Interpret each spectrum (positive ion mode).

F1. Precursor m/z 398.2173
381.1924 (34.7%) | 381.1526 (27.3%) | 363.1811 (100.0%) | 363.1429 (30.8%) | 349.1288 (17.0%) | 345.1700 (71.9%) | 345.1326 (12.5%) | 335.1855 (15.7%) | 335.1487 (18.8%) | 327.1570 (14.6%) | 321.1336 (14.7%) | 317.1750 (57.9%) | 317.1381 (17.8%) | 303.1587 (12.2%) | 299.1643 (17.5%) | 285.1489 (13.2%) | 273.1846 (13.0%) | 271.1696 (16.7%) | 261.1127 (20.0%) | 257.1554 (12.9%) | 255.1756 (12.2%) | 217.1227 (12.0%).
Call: C20H32NO7+; most likely C20H28O7 as [M+NH4]+. No structure assigned. (p = 0.97). Observed at 6.6 min.
Peak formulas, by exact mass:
217.1227 C14H17O2+
255.1756 C18H23O+
271.1696 C18H23O2+
273.1846 C18H25O2+
285.1489 C18H21O3+
299.1643 C19H23O3+ (CH9NO4 lost)
303.1587 C18H23O4+ (C2H9NO3 lost)
317.1381 C18H21O5+ (C2H11NO2 lost)
317.1750 C19H25O4+ (CH7NO3 lost)
321.1336 C17H21O6+ (C3H11NO lost)
335.1487 C18H23O6+ (C2H9NO lost)
335.1855 C19H27O5+ (CH5NO2 lost)
345.1700 C20H25O5+ (2 H2O + NH3 lost)
363.1811 C20H27O6+ (H2O + NH3 lost)
381.1924 C20H29O7+ (NH3 lost)

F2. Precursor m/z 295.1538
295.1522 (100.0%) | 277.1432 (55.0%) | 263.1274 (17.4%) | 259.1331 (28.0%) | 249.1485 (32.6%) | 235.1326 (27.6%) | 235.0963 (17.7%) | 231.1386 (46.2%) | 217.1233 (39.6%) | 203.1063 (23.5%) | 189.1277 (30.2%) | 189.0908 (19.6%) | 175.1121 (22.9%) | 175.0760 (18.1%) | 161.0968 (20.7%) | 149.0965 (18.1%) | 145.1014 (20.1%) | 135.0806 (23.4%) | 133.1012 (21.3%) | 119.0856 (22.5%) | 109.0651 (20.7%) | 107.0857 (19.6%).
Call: No confident match or formula. Observed at 6.8 min.

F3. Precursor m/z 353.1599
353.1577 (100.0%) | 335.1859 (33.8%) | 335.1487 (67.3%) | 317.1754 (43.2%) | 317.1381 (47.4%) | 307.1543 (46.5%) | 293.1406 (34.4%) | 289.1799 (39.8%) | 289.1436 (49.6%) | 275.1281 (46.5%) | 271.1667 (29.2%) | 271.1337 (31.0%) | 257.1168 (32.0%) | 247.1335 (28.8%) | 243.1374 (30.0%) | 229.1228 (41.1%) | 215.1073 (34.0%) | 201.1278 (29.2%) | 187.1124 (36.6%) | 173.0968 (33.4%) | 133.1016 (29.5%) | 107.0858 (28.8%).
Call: No confident match or formula. Observed at 6.7 min.

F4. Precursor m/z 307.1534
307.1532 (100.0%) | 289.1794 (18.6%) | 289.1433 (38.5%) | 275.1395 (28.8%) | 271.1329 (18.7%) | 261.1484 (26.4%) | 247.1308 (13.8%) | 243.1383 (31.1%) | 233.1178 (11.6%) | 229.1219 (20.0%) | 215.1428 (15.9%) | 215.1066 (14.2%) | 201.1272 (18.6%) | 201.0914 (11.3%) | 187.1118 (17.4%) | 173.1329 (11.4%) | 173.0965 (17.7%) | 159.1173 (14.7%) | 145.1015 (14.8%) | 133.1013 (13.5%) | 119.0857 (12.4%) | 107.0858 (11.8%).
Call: The ion is C17H23O5+. (p = 1.00). Observed at 6.5 min.
Peak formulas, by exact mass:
107.0858 C8H11+
119.0857 C9H11+
133.1013 C10H13+
145.1015 C11H13+
159.1173 C12H15+
173.0965 C12H13O+
173.1329 C13H17+
187.1118 C13H15O+
201.0914 C13H13O2+
201.1272 C14H17O+
215.1066 C14H15O2+ (C3H8O3 lost)
215.1428 C15H19O+ (C2H4O4 lost)
229.1219 C15H17O2+ (C2H6O3 lost)
233.1178 C14H17O3+ (C3H6O2 lost)
243.1383 C16H19O2+ (CH2O2 + H2O lost)
261.1484 C16H21O3+ (CH2O2 lost)
271.1329 C17H19O3+ (2 H2O lost)
289.1433 C17H21O4+ (H2O lost)
307.1532 C17H23O5+ precursor

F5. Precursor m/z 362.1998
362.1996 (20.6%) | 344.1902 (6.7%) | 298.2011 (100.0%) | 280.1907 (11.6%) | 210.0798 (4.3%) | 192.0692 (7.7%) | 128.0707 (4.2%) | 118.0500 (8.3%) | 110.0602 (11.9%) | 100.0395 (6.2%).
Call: Best ion formula, uncertain: C17H32NO5S+. Another ion of the same compound would help confirm this. (p = 0.80). Observed at 6.2 min.
Peak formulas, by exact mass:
100.0395 C4H6NO2+
110.0602 C6H8NO+
118.0500 C4H8NO3+
128.0707 C6H10NO2+
192.0692 C7H14NO3S+
210.0798 C7H16NO4S+
280.1907 C16H26NO3+ (CH6O2S lost)
298.2011 C16H28NO4+ (CH4OS lost)
344.1902 C17H30NO4S+ (H2O lost)
362.1996 C17H32NO5S+ precursor

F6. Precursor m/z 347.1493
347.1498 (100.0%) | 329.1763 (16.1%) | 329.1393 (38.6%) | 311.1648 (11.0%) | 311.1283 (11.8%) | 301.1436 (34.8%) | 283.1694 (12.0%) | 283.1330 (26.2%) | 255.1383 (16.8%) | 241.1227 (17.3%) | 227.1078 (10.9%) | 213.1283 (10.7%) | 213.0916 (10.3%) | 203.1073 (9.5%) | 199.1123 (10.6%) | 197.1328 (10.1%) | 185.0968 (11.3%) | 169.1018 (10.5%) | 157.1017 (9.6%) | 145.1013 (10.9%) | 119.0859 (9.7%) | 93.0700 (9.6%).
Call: The ion is C19H23O6+. (p = 1.00). Observed at 5.6 min.
Peak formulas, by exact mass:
93.0700 C7H9+
119.0859 C9H11+
145.1013 C11H13+
157.1017 C12H13+
169.1018 C13H13+
185.0968 C13H13O+
197.1328 C15H17+
199.1123 C14H15O+
203.1073 C13H15O2+
213.0916 C14H13O2+
213.1283 C15H17O+
227.1078 C15H15O2+
241.1227 C16H17O2+
255.1383 C17H19O2+ (C2H4O4 lost)
283.1330 C18H19O3+ (CH2O2 + H2O lost)
301.1436 C18H21O4+ (CH2O2 lost)
311.1283 C19H19O4+ (2 H2O lost)
329.1393 C19H21O5+ (H2O lost)
347.1498 C19H23O6+ precursor

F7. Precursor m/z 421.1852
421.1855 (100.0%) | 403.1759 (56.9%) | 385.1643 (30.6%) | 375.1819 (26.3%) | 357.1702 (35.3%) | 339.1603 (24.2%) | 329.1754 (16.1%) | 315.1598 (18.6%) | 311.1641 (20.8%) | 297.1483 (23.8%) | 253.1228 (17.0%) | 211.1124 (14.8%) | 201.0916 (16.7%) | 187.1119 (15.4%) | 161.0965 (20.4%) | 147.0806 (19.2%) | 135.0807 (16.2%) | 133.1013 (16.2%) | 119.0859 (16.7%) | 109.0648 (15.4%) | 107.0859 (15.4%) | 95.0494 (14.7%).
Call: C22H29O8+; most likely C22H28O8 as [M+H]+. No structure assigned. (p = 0.83). Observed at 6.2 min.
Peak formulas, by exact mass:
95.0494 C6H7O+
107.0859 C8H11+
109.0648 C7H9O+
119.0859 C9H11+
133.1013 C10H13+
135.0807 C9H11O+
147.0806 C10H11O+
161.0965 C11H13O+
187.1119 C13H15O+
201.0916 C13H13O2+
211.1124 C15H15O+
253.1228 C17H17O2+
297.1483 C19H21O3+
311.1641 C20H23O3+
315.1598 C19H23O4+
329.1754 C20H25O4+ (C2H4O4 lost)
339.1603 C21H23O4+ (CH6O4 lost)
357.1702 C21H25O5+ (CH2O2 + H2O lost)
375.1819 C21H27O6+ (CH2O2 lost)
385.1643 C22H25O6+ (2 H2O lost)
403.1759 C22H27O7+ (H2O lost)
421.1855 C22H29O8+ precursor

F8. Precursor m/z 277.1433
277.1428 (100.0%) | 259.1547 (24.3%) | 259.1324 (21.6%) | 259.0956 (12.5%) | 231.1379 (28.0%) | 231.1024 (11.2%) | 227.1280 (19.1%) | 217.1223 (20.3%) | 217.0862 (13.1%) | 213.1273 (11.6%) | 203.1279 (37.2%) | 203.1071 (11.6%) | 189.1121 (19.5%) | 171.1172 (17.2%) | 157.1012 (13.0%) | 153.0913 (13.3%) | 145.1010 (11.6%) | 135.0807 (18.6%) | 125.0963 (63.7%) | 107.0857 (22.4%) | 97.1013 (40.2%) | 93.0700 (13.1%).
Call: Best ion formula, uncertain: C16H21O4+. (p = 0.82). Observed at 6.5 min.
Peak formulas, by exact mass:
93.0700 C7H9+
97.1013 C7H13+
107.0857 C8H11+
125.0963 C8H13O+
135.0807 C9H11O+
145.1010 C11H13+
153.0913 C9H13O2+
157.1012 C12H13+
171.1172 C13H15+
189.1121 C9H17O4+ (C7H4 lost)
203.1071 C13H15O2+ (C3H6O2 lost)
213.1273 C15H17O+ (CH2O2 + H2O lost)
217.0862 C13H13O3+ (C3H8O lost)
217.1223 C14H17O2+ (C2H4O2 lost)
227.1280 C12H19O4+ (C4H2 lost)
231.1024 C14H15O3+ (C2H6O lost)
231.1379 C15H19O2+ (CH2O2 lost)
259.1324 C16H19O3+ (H2O lost)
277.1428 C16H21O4+ precursor

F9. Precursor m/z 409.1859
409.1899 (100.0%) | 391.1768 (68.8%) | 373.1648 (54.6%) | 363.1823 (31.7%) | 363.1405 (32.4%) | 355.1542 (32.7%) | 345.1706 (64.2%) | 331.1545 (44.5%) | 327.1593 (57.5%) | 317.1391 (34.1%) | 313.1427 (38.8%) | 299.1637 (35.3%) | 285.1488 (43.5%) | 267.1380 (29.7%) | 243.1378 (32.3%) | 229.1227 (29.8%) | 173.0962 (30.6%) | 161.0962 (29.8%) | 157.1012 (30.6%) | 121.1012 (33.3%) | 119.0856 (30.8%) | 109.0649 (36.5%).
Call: No confident match or formula. Observed at 6.3 min.

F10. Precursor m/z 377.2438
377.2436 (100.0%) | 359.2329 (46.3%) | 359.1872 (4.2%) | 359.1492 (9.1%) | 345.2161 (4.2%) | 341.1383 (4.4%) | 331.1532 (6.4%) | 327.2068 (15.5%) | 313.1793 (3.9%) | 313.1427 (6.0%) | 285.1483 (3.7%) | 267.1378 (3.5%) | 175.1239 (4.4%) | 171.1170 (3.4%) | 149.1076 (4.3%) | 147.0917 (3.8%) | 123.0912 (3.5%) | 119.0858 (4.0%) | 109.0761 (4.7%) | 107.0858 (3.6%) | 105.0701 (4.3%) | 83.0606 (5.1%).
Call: C21H33N2O4+; most likely C21H32N2O4 as [M+H]+. No structure assigned. (p = 0.87). Observed at 6.4 min.
Peak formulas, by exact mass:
83.0606 C4H7N2+
105.0701 C8H9+
107.0858 C8H11+
109.0761 C6H9N2+
119.0858 C9H11+
123.0912 C7H11N2+
147.0917 C9H11N2+
149.1076 C9H13N2+
171.1170 C13H15+
175.1239 C11H15N2+
267.1378 C18H19O2+
285.1483 C18H21O3+ (C3H12N2O lost)
313.1793 C20H25O3+ (CH8N2O lost)
327.2068 C20H27N2O2+ (CH6O2 lost)
359.2329 C21H31N2O3+ (H2O lost)
377.2436 C21H33N2O4+ precursor

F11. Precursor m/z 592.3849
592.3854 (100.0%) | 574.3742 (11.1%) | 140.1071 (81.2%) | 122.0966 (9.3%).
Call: The ion is C33H54NO8+. (p = 0.91). Observed at 6.1 min.
Peak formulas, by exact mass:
122.0966 C8H12N+
140.1071 C8H14NO+
574.3742 C33H52NO7+ (H2O lost)
592.3854 C33H54NO8+ precursor

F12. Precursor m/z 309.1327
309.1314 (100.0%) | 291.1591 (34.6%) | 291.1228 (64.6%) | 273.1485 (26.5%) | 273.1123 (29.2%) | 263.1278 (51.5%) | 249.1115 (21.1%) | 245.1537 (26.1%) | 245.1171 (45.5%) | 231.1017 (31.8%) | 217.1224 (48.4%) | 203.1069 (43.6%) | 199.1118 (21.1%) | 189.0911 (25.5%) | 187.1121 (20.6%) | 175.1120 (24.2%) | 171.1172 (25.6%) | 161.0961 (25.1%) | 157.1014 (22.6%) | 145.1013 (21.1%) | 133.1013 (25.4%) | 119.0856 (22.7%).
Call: Unassigned. Observed at 5.9 min.

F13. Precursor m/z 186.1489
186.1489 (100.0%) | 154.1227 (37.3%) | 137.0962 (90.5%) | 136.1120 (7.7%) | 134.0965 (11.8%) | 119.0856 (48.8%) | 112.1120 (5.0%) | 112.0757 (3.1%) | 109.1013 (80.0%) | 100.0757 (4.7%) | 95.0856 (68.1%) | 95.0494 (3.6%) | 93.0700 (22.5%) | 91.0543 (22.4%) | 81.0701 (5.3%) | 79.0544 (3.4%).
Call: The ion is C10H20NO2+. (p = 1.00). Observed at 5.9 min.
Peak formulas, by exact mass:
81.0701 C6H9+
91.0543 C7H7+ (C3H13NO2 lost)
93.0700 C7H9+ (C3H11NO2 lost)
95.0856 C7H11+ (C3H9NO2 lost)
100.0757 C5H10NO+ (C5H10O lost)
109.1013 C8H13+ (C2H7NO2 lost)
112.1120 C7H14N+ (C3H6O2 lost)
119.0856 C9H11+ (CH9NO2 lost)
134.0965 C9H12N+ (CH8O2 lost)
136.1120 C9H14N+ (CH6O2 lost)
137.0962 C9H13O+ (CH7NO lost)
154.1227 C9H16NO+ (CH4O lost)
186.1489 C10H20NO2+ precursor

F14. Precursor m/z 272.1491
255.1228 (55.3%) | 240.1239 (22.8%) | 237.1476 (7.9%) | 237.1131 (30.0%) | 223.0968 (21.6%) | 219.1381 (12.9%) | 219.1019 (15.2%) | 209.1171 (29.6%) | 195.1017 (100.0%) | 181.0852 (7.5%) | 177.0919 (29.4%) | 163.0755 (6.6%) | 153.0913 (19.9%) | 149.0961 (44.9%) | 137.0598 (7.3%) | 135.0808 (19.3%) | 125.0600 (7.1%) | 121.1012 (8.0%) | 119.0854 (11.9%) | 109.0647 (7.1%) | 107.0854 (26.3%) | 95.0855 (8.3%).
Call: The ion is C13H22NO5+. (p = 1.00). Observed at 5.9 min.
Peak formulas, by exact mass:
95.0855 C7H11+
107.0854 C8H11+
109.0647 C7H9O+
119.0854 C9H11+
121.1012 C9H13+
125.0600 C7H9O2+
135.0808 C9H11O+
137.0598 C8H9O2+
149.0961 C10H13O+
153.0913 C9H13O2+
163.0755 C10H11O2+
177.0919 C11H13O2+ (C2H9NO3 lost)
181.0852 C10H13O3+ (C3H9NO2 lost)
195.1017 C11H15O3+ (C2H7NO2 lost)
209.1171 C12H17O3+ (CH5NO2 lost)
219.1019 C13H15O3+ (2 H2O + NH3 lost)
223.0968 C12H15O4+ (CH7NO lost)
237.1131 C13H17O4+ (H2O + NH3 lost)
240.1239 C12H18NO4+ (CH4O lost)
255.1228 C13H19O5+ (NH3 lost)

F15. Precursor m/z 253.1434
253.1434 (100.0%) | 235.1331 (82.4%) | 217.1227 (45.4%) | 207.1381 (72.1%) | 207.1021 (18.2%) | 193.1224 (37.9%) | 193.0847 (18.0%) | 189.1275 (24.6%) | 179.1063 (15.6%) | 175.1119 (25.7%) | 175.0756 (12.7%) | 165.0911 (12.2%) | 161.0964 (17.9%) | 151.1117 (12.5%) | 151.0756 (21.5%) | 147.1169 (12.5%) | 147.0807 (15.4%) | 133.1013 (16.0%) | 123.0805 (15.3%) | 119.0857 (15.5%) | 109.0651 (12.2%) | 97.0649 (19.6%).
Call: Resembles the [M+H-H2O]+ spectrum of artemisinin (CC1CCC2C(C)C(=O)OC3OC4(C)CCC1C32OO4, m/z 265.1434); the precursor differs by -C. 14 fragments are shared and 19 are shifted. That gives C14H21O4+. The formula is firmer than the structure. Observed at 6.0 min.
Peak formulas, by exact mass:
97.0649 C6H9O+
109.0651 C7H9O+
119.0857 C9H11+
123.0805 C8H11O+
133.1013 C10H13+
147.0807 C10H11O+
147.1169 C11H15+
151.0756 C9H11O2+
151.1117 C10H15O+
161.0964 C11H13O+ (C3H8O3 lost)
165.0911 C10H13O2+ (C4H8O2 lost)
175.1119 C12H15O+ (C2H6O3 lost)
179.1063 C11H15O2+ (C3H6O2 lost)
189.1275 C13H17O+ (CH2O2 + H2O lost)
193.1224 C12H17O2+ (C2H4O2 lost)
207.1021 C12H15O3+ (C2H6O lost)
207.1381 C13H19O2+ (CH2O2 lost)
217.1227 C14H17O2+ (2 H2O lost)
235.1331 C14H19O3+ (H2O lost)
253.1434 C14H21O4+ precursor

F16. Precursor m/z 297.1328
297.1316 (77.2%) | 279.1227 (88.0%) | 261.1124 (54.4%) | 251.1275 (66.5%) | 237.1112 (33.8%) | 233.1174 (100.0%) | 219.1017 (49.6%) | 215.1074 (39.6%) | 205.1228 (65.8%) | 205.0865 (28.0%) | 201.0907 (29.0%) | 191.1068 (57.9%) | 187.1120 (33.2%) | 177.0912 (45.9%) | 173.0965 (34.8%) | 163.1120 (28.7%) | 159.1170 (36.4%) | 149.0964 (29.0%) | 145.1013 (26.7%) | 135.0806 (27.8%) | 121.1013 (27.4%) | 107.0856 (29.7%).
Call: No annotation. Observed at 5.6 min.

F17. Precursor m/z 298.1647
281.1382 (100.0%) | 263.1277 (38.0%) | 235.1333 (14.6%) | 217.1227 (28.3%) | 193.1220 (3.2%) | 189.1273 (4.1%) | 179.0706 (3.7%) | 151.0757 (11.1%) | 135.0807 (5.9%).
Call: C15H24NO5+; most likely C15H20O5 as [M+NH4]+. No structure assigned. (p = 1.00). Observed at 6.4 min.
Peak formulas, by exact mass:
135.0807 C9H11O+
151.0757 C9H11O2+
189.1273 C13H17O+
217.1227 C14H17O2+ (CH7NO3 lost)
235.1333 C14H19O3+ (CH5NO2 lost)
263.1277 C15H19O4+ (H2O + NH3 lost)
281.1382 C15H21O5+ (NH3 lost)

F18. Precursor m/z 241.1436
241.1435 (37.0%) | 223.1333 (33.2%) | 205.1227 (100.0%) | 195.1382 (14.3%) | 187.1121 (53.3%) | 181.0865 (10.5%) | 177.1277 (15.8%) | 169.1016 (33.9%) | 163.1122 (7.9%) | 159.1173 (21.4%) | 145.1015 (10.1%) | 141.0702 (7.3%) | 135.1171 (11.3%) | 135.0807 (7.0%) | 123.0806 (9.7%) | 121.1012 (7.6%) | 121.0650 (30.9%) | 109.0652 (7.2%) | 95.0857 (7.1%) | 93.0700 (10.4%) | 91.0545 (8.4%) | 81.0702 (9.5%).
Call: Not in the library, but it fragments like 5,8-Dihydroxy-3,5,8-trimethyl-4a,5,6,7,7a,8,9,9a-octahydroazuleno[6,5-b]furan-2(4H)-one (CC1=C2CC3C(CCC3(C)O)C(C)(O)CC2OC1=O) offset by -26.0157 = -C2H2. 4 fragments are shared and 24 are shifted. So [M+H]+ of C13H20O4. The link is tentative. Observed at 6.8 min.
Peak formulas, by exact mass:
81.0702 C6H9+
93.0700 C7H9+
95.0857 C7H11+
121.0650 C8H9O+
121.1012 C9H13+
123.0806 C8H11O+
135.0807 C9H11O+
135.1171 C10H15+
145.1015 C11H13+ (C2H8O4 lost)
159.1173 C12H15+ (CH6O4 lost)
163.1122 C11H15O+ (C2H6O3 lost)
169.1016 C13H13+ (H8O4 lost)
177.1277 C12H17O+ (CH2O2 + H2O lost)
187.1121 C13H15O+ (3 H2O lost)
205.1227 C13H17O2+ (2 H2O lost)
223.1333 C13H19O3+ (H2O lost)
241.1435 C13H21O4+ precursor

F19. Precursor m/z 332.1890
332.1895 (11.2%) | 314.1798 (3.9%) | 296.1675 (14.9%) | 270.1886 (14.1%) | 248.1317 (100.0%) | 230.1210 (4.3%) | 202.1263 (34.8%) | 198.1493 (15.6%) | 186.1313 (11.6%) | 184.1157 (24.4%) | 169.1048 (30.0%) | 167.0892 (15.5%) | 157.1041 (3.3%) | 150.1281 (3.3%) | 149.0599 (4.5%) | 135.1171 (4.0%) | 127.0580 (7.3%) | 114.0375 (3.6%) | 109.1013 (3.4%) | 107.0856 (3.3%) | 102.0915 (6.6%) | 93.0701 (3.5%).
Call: C16H30NO4S+; most likely C16H29NO4S as [M+H]+. No structure assigned. (p = 0.91). Observed at 6.9 min.
Peak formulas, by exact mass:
102.0915 C5H12NO+
127.0580 C7H11S+
135.1171 C10H15+
149.0599 C9H9O2+
167.0892 C10H15S+
169.1048 C10H17S+
184.1157 C10H18NS+
186.1313 C10H20NS+
198.1493 C11H20NO2+
202.1263 C10H20NOS+
230.1210 C11H20NO2S+
248.1317 C11H22NO3S+ (C5H8O lost)
270.1886 C15H28NOS+ (CH2O3 lost)
296.1675 C16H26NO2S+ (2 H2O lost)
332.1895 C16H30NO4S+ precursor

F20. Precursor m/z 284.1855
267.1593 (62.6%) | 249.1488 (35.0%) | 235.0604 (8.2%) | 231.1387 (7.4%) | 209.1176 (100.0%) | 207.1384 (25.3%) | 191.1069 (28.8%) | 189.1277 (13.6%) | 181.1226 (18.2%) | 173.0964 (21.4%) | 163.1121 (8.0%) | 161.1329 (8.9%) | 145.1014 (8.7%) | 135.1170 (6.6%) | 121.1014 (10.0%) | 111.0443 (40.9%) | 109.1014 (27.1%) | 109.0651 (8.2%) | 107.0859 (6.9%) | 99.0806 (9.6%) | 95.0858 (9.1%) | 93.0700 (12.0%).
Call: C15H26NO4+; most likely C15H22O4 as [M+NH4]+. No structure assigned. (p = 1.00). Observed at 6.8 min.
Peak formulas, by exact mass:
93.0700 C7H9+
95.0858 C7H11+
99.0806 C6H11O+
107.0859 C8H11+
109.0651 C7H9O+
109.1014 C8H13+
111.0443 C6H7O2+
121.1014 C9H13+
135.1170 C10H15+
145.1014 C11H13+
161.1329 C12H17+
163.1121 C11H15O+
173.0964 C12H13O+
181.1226 C11H17O2+
189.1277 C13H17O+ (C2H9NO3 lost)
191.1069 C12H15O2+ (C3H11NO2 lost)
207.1384 C13H19O2+ (C2H7NO2 lost)
209.1176 C12H17O3+ (C3H9NO lost)
231.1387 C15H19O2+ (2 H2O + NH3 lost)
249.1488 C15H21O3+ (H2O + NH3 lost)
267.1593 C15H23O4+ (NH3 lost)

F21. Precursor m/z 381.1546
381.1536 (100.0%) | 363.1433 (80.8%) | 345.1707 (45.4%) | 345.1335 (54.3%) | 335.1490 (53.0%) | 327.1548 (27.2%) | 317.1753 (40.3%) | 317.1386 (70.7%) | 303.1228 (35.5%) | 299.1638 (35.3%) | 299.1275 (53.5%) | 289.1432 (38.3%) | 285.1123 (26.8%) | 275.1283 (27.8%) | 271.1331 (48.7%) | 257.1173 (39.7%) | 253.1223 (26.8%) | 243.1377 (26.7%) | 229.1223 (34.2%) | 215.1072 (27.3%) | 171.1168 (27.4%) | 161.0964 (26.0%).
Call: The ion is C19H25O8+. (p = 1.00). Observed at 5.6 min.
Peak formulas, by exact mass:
161.0964 C11H13O+
171.1168 C13H15+
215.1072 C14H15O2+
229.1223 C15H17O2+
243.1377 C16H19O2+
253.1223 C17H17O2+
257.1173 C16H17O3+
271.1331 C17H19O3+
275.1283 C16H19O4+
285.1123 C17H17O4+ (C2H8O4 lost)
289.1432 C17H21O4+ (C2H4O4 lost)
299.1275 C18H19O4+ (CH6O4 lost)
303.1228 C17H19O5+ (C2H6O3 lost)
317.1386 C18H21O5+ (CH2O2 + H2O lost)
335.1490 C18H23O6+ (CH2O2 lost)
345.1335 C19H21O6+ (2 H2O lost)
363.1433 C19H23O7+ (H2O lost)
381.1536 C19H25O8+ precursor

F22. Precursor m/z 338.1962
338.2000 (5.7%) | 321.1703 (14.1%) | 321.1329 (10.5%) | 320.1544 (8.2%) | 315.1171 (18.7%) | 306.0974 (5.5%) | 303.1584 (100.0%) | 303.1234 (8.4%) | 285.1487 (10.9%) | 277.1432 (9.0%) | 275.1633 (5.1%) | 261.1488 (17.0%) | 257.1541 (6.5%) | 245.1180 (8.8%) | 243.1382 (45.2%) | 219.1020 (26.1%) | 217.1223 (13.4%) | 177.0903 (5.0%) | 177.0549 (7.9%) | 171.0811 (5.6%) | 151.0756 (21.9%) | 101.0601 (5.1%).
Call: The ion is C18H28NO5+. (p = 1.00). Observed at 6.1 min.
Peak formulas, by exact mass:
101.0601 C5H9O2+
151.0756 C9H11O2+
171.0811 C12H11O+
177.0549 C10H9O3+
177.0903 C11H13O2+
217.1223 C14H17O2+
219.1020 C13H15O3+
243.1382 C16H19O2+ (C2H9NO3 lost)
245.1180 C15H17O3+ (C3H11NO2 lost)
257.1541 C17H21O2+ (CH7NO3 lost)
261.1488 C16H21O3+ (C2H7NO2 lost)
277.1432 C16H21O4+ (C2H7NO lost)
285.1487 C18H21O3+ (2 H2O + NH3 lost)
303.1584 C18H23O4+ (H2O + NH3 lost)
321.1703 C18H25O5+ (NH3 lost)
338.2000 C18H28NO5+ precursor

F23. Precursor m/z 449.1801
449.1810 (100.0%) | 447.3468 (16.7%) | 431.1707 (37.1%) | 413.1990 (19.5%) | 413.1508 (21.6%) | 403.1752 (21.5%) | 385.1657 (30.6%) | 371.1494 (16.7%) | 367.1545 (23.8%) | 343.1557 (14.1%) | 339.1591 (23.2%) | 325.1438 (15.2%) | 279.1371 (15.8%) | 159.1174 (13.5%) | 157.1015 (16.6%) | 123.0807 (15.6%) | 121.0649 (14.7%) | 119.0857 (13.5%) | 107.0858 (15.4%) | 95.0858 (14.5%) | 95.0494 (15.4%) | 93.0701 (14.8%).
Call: Best ion formula, uncertain: C23H29O9+. (p = 0.62). Observed at 5.8 min.
Peak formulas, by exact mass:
93.0701 C7H9+
95.0494 C6H7O+
95.0858 C7H11+
107.0858 C8H11+
119.0857 C9H11+
121.0649 C8H9O+
123.0807 C8H11O+
157.1015 C12H13+
159.1174 C12H15+
325.1438 C20H21O4+
339.1591 C21H23O4+
343.1557 C20H23O5+
367.1545 C22H23O5+ (CH6O4 lost)
371.1494 C21H23O6+ (C2H6O3 lost)
385.1657 C22H25O6+ (CH2O2 + H2O lost)
403.1752 C22H27O7+ (CH2O2 lost)
431.1707 C23H27O8+ (H2O lost)
449.1810 C23H29O9+ precursor

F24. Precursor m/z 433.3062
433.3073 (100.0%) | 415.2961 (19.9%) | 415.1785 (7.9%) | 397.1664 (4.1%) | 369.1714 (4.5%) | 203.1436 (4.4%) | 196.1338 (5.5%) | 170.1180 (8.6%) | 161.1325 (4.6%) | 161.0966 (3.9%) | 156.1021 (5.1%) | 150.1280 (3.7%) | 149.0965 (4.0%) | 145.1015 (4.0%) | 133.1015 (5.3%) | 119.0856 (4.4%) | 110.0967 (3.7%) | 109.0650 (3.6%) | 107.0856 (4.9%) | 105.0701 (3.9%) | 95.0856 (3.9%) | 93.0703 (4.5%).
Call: The ion is C25H41N2O4+. (p = 0.99). Observed at 5.8 min.
Peak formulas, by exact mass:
93.0703 C7H9+
95.0856 C7H11+
105.0701 C8H9+
107.0856 C8H11+
109.0650 C7H9O+
110.0967 C7H12N+
119.0856 C9H11+
133.1015 C10H13+
145.1015 C11H13+
149.0965 C10H13O+
150.1280 C10H16N+
156.1021 C8H14NO2+
161.0966 C11H13O+
161.1325 C12H17+
170.1180 C9H16NO2+
196.1338 C11H18NO2+
203.1436 C14H19O+
415.2961 C25H39N2O3+ (H2O lost)
433.3073 C25H41N2O4+ precursor

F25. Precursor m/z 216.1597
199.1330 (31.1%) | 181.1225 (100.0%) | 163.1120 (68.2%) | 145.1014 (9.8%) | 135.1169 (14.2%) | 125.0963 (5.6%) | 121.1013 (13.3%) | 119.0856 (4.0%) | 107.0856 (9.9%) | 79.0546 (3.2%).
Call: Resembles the [M+NH4]+ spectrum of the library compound (CC(C)(O)C1CC=C(CCO)C(O)C1, m/z 218.1751); the precursor differs by -H2. 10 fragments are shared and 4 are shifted. Ion C11H22NO3+, neutral C11H18O3. Treat the relationship as a lead only. Observed at 6.3 min.
Peak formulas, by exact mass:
79.0546 C6H7+
107.0856 C8H11+
119.0856 C9H11+ (C2H11NO3 lost)
121.1013 C9H13+ (C2H9NO3 lost)
125.0963 C8H13O+ (C3H9NO2 lost)
145.1014 C11H13+ (H9NO3 lost)
163.1120 C11H15O+ (2 H2O + NH3 lost)
181.1225 C11H17O2+ (H2O + NH3 lost)

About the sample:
Source given for the study: environmental samples
Instrument: Q-Exactive
Preparation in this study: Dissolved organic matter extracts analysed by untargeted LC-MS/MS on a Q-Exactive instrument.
Study design: Non-targeted LC-MS/MS of dissolved organic matter extracts from seawater at a pier. Runs appear to cover different sample volumes or extraction amounts (100, 500, 1000, 1L1g) with five replicates each plus blanks.
This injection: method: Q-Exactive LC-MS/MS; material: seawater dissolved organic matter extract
Data set: DOM Scripps Pier - 02162016
Keywords: dissolved organic matter, metabolomics, non-targted LC-MS/MS
